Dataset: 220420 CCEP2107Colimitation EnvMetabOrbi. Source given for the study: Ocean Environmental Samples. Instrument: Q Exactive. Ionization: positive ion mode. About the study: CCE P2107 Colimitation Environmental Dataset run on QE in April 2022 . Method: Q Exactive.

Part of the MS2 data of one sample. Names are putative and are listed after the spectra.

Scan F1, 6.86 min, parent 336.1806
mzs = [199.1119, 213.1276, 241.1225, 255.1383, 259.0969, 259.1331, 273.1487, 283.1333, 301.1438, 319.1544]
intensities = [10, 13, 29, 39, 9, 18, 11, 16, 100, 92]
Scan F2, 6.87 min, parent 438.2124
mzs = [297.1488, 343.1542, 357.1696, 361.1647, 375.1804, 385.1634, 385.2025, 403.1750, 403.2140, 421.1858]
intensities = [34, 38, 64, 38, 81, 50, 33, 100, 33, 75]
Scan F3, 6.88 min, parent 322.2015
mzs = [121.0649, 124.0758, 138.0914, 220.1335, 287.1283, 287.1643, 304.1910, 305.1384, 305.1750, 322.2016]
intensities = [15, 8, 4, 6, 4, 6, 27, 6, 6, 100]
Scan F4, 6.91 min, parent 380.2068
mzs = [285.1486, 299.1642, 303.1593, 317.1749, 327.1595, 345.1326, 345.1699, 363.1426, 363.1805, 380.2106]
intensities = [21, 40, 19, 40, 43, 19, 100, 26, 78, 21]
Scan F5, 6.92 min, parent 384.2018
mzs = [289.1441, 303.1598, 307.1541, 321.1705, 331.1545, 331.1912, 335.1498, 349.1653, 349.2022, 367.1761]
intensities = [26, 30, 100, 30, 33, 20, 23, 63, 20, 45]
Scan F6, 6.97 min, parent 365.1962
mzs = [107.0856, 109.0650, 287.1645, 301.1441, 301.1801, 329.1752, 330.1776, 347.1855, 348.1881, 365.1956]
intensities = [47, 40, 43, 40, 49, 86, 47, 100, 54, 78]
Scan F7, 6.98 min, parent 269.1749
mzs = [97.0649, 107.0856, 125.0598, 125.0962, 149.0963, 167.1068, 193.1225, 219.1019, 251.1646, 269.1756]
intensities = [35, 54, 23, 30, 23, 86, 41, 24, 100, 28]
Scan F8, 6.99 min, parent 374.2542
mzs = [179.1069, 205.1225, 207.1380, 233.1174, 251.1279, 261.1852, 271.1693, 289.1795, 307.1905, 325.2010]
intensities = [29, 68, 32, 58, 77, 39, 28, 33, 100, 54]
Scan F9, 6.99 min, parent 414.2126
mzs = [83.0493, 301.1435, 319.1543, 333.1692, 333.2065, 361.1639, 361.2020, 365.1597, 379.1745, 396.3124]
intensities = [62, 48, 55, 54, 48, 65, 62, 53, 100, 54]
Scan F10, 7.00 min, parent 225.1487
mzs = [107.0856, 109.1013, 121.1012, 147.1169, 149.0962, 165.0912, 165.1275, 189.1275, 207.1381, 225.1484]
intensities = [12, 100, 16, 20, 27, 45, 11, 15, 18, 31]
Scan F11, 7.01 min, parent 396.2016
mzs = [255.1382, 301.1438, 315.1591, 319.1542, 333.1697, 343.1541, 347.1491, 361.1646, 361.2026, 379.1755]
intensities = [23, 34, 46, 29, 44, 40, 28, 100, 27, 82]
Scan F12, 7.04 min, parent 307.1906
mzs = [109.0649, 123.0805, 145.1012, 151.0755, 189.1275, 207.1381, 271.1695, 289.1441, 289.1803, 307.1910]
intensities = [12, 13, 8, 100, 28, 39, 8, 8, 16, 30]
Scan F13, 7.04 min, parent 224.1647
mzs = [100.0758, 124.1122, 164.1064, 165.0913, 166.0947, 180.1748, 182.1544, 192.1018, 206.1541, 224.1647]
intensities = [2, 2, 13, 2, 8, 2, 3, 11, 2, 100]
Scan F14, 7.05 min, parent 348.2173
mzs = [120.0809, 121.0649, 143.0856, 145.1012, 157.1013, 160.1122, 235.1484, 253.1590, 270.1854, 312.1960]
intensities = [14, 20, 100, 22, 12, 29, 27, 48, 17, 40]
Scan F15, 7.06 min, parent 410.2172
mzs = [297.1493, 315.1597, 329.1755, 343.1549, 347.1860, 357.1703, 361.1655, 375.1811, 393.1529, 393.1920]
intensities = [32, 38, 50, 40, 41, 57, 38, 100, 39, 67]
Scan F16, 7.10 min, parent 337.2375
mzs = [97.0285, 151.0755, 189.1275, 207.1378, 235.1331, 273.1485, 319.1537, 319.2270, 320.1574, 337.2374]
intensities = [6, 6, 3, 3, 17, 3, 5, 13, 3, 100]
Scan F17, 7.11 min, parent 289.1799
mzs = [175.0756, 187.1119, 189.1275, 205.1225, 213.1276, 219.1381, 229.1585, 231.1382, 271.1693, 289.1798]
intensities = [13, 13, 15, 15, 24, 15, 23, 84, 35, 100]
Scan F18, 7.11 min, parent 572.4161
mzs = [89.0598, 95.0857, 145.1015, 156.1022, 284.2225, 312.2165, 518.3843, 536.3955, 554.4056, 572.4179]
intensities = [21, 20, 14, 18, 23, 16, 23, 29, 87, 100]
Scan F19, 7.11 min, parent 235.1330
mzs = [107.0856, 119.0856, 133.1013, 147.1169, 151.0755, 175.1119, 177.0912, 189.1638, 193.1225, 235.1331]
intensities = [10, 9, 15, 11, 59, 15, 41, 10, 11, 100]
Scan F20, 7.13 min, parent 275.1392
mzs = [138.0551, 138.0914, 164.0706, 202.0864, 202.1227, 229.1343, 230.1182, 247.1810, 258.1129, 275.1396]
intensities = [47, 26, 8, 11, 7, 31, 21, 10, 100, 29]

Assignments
F1 (336.1806): Level 3: related to the [M+NH4]+ ion of Psilostachyin B, C=C1C(=O)OC2C1CCC(C)=C1CCC(=O)OC12C, with +C3H4O (+56.0262 Da). Ion C18H26NO5+, neutral C18H22O5. The scaffold is a hypothesis.
Peaks: 319.1544: C18H23O5+ (NH3 lost); 301.1438: C18H21O4+ (H2O + NH3 lost); 283.1333: C18H19O3+ (2 H2O + NH3 lost); 273.1487: C17H21O3+ (CH5NO2 lost); 259.1331: C16H19O3+ (C2H7NO2 lost); 259.0969: C15H15O4+ (C3H11NO lost); 255.1383: C17H19O2+ (CH7NO3 lost); 241.1225: C16H17O2+ (C2H9NO3 lost); 213.1276: C15H17O+; 199.1119: C14H15O+
F2 (438.2124): Ion C22H32NO8+, likely [M+NH4]+ of C22H28O8; structure open.
Peaks: 421.1858: C22H29O8+ (NH3 lost); 403.1750: C22H27O7+ (H2O + NH3 lost); 375.1804: C21H27O6+ (CH5NO2 lost); 361.1647: C20H25O6+ (C2H7NO2 lost); 357.1696: C21H25O5+ (CH7NO3 lost); 343.1542: C20H23O5+ (C2H9NO3 lost); 297.1488: C19H21O3+
F3 (322.2015): The ion is C18H28NO4+.
Peaks: 322.2016: precursor; 305.1750: C18H25O4+ (NH3 lost); 304.1910: C18H26NO3+ (H2O lost); 287.1643: C18H23O3+ (H2O + NH3 lost); 220.1335: C13H18NO2+; 138.0914: C8H12NO+; 124.0758: C7H10NO+; 121.0649: C8H9O+
F4 (380.2068): Ion C20H30NO6+, likely [M+NH4]+ of C20H26O6; structure open.
Peaks: 380.2106: precursor; 363.1805: C20H27O6+ (NH3 lost); 345.1699: C20H25O5+ (H2O + NH3 lost); 327.1595: C20H23O4+ (2 H2O + NH3 lost); 317.1749: C19H25O4+ (CH5NO2 lost); 303.1593: C18H23O4+ (C2H7NO2 lost); 299.1642: C19H23O3+ (CH7NO3 lost); 285.1486: C18H21O3+ (C2H9NO3 lost)
F5 (384.2018): Ion C19H30NO7+, likely [M+NH4]+ of C19H26O7; structure open.
Peaks: 367.1761: C19H27O7+ (NH3 lost); 349.1653: C19H25O6+ (H2O + NH3 lost); 335.1498: C18H23O6+ (CH7NO lost); 331.1545: C19H23O5+ (2 H2O + NH3 lost); 321.1705: C18H25O5+ (CH5NO2 lost); 307.1541: C17H23O5+ (C2H7NO2 lost); 303.1598: C18H23O4+ (CH7NO3 lost); 289.1441: C17H21O4+ (C2H9NO3 lost)
F6 (365.1962): Ion C20H29O6+, likely [M+H]+ of C20H28O6; structure open.
Ranked candidates for C20H28O6 [M+H]+: C=C1C(C(C)C)=CC2(O)C3(C)CC(=O)OC4(C(O)C(C)CCC34O)C12O: 0.36; Cinncassiol C2, CC(C)C1=CC(=O)C2(C)CC3(O)OC4(C(=O)C13C)C(O)C(C)CCC24O: 0.05; not listed: 0.59
Peaks: 365.1956: precursor; 347.1855: C20H27O5+ (H2O lost); 329.1752: C20H25O4+ (2 H2O lost); 301.1801: C19H25O3+ (CH2O2 + H2O lost); 301.1441: C18H21O4+ (C2H8O2 lost); 287.1645: C18H23O3+ (C2H6O3 lost); 109.0650: C7H9O+; 107.0856: C8H11+
F7 (269.1749): The ion is C15H25O4+.
Peaks: 269.1756: precursor; 251.1646: C15H23O3+ (H2O lost); 193.1225: C12H17O2+ (C3H8O2 lost); 167.1068: C10H15O2+; 149.0963: C10H13O+; 125.0962: C8H13O+; 125.0598: C7H9O2+; 107.0856: C8H11+; 97.0649: C6H9O+
F8 (374.2542): Ion C19H36NO6+, likely [M+NH4]+ of C19H32O6; structure open.
Peaks: 325.2010: C18H29O5+ (CH7NO lost); 307.1905: C18H27O4+ (CH9NO2 lost); 289.1795: C18H25O3+ (CH11NO3 lost); 271.1693: C18H23O2+; 261.1852: C17H25O2+; 205.1225: C13H17O2+; 179.1069: C11H15O2+
F9 (414.2126): Ion C20H32NO8+, likely [M+NH4]+ of C20H28O8; structure open.
Peaks: 379.1745: C20H27O7+ (H2O + NH3 lost); 365.1597: C19H25O7+ (CH7NO lost); 361.1639: C20H25O6+ (2 H2O + NH3 lost); 333.1692: C19H25O5+ (CH7NO3 lost); 319.1543: C18H23O5+ (C2H9NO3 lost); 301.1435: C18H21O4+; 83.0493: C5H7O+
F10 (225.1487): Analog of 7-methylidene-10-oxo-4-propan-2-ylundec-5-enoic acid (C=C(C=CC(CCC(=O)O)C(C)C)CCC(C)=O); mass difference -28.0313, -C2H4. That gives C13H20O3 ([M+H]+). Treat the relationship as a lead only.
Peaks: 225.1484: precursor; 207.1381: C13H19O2+ (H2O lost); 189.1275: C13H17O+ (2 H2O lost); 165.1275: C11H17O+ (C2H4O2 lost); 165.0912: C10H13O2+ (C3H8O lost); 149.0962: C10H13O+ (C3H8O2 lost); 147.1169: C11H15+ (C2H6O3 lost); 109.1013: C8H13+; 107.0856: C8H11+
F11 (396.2016): Ion C20H30NO7+, likely [M+NH4]+ of C20H26O7; structure open.
Peaks: 379.1755: C20H27O7+ (NH3 lost); 361.1646: C20H25O6+ (H2O + NH3 lost); 347.1491: C19H23O6+ (CH7NO lost); 343.1541: C20H23O5+ (2 H2O + NH3 lost); 333.1697: C19H25O5+ (CH5NO2 lost); 319.1542: C18H23O5+ (C2H7NO2 lost); 315.1591: C19H23O4+ (CH7NO3 lost); 301.1438: C18H21O4+ (C2H9NO3 lost); 255.1382: C17H19O2+
F12 (307.1906): The ion is C18H27O4+.
Peaks: 307.1910: precursor; 289.1803: C18H25O3+ (H2O lost); 271.1695: C18H23O2+ (2 H2O lost); 207.1381: C13H19O2+; 189.1275: C13H17O+; 151.0755: C9H11O2+; 123.0805: C8H11O+; 109.0649: C7H9O+
F13 (224.1647): The ion is C13H22NO2+.
Peaks: 224.1647: precursor; 206.1541: C13H20NO+ (H2O lost); 182.1544: C11H20NO+ (C2H2O lost); 180.1748: C12H22N+ (CO2 lost); 165.0913: C10H13O2+ (C3H9N lost); 164.1064: C10H14NO+ (C3H8O lost); 124.1122: C8H14N+; 100.0758: C5H10NO+
F14 (348.2173): The ion is C20H30NO4+.
Peaks: 312.1960: C20H26NO2+ (2 H2O lost); 270.1854: C18H24NO+ (C2H6O3 lost); 253.1590: C18H21O+ (C2H9NO3 lost); 235.1484: C18H19+; 160.1122: C11H14N+; 157.1013: C12H13+; 143.0856: C11H11+; 121.0649: C8H9O+; 120.0809: C8H10N+
F15 (410.2172): Ion C21H32NO7+, likely [M+NH4]+ of C21H28O7; structure open.
Peaks: 393.1920: C21H29O7+ (NH3 lost); 375.1811: C21H27O6+ (H2O + NH3 lost); 361.1655: C20H25O6+ (CH7NO lost); 357.1703: C21H25O5+ (2 H2O + NH3 lost); 347.1860: C20H27O5+ (CH5NO2 lost); 343.1549: C20H23O5+ (CH9NO2 lost); 329.1755: C20H25O4+ (CH7NO3 lost); 315.1597: C19H23O4+ (C2H9NO3 lost); 297.1493: C19H21O3+
F16 (337.2375): The ion is C20H33O4+.
Peaks: 337.2374: precursor; 319.2270: C20H31O3+ (H2O lost); 235.1331: C14H19O3+; 207.1378: C13H19O2+; 189.1275: C13H17O+; 151.0755: C9H11O2+; 97.0285: C5H5O2+
F17 (289.1799): The ion is C18H25O3+.
Peaks: 289.1798: precursor; 271.1693: C18H23O2+ (H2O lost); 231.1382: C15H19O2+ (C3H6O lost); 229.1585: C16H21O+ (C2H4O2 lost); 219.1381: C14H19O2+ (C4H6O lost); 213.1276: C15H17O+ (C3H8O2 lost); 205.1225: C13H17O2+ (C5H8O lost); 189.1275: C13H17O+; 187.1119: C13H15O+; 175.0756: C11H11O2+
F18 (572.4161): Ion C31H58NO8+, likely [M+H]+ of C31H57NO8; structure open.
Peaks: 572.4179: precursor; 554.4056: C31H56NO7+ (H2O lost); 536.3955: C31H54NO6+ (2 H2O lost); 518.3843: C31H52NO5+ (3 H2O lost); 312.2165: C17H30NO4+; 284.2225: C16H30NO3+; 156.1022: C8H14NO2+; 95.0857: C7H11+
F19 (235.1330): The ion is C14H19O3+.
Peaks: 235.1331: precursor; 193.1225: C12H17O2+ (C2H2O lost); 177.0912: C11H13O2+ (C3H6O lost); 175.1119: C12H15O+ (C2H4O2 lost); 151.0755: C9H11O2+ (C5H8O lost); 147.1169: C11H15+ (C3H4O3 lost); 119.0856: C9H11+; 107.0856: C8H11+
F20 (275.1392): Ion C15H19N2O3+, likely [M+H]+ of C15H18N2O3; structure open.
Peaks: 275.1396: precursor; 258.1129: C15H16NO3+ (NH3 lost); 230.1182: C14H16NO2+ (CH3NO lost); 229.1343: C14H17N2O+ (CH2O2 lost); 202.1227: C13H16NO+ (C2H3NO2 lost); 202.0864: C12H12NO2+ (C3H7NO lost); 164.0706: C9H10NO2+; 138.0914: C8H12NO+; 138.0551: C7H8NO2+
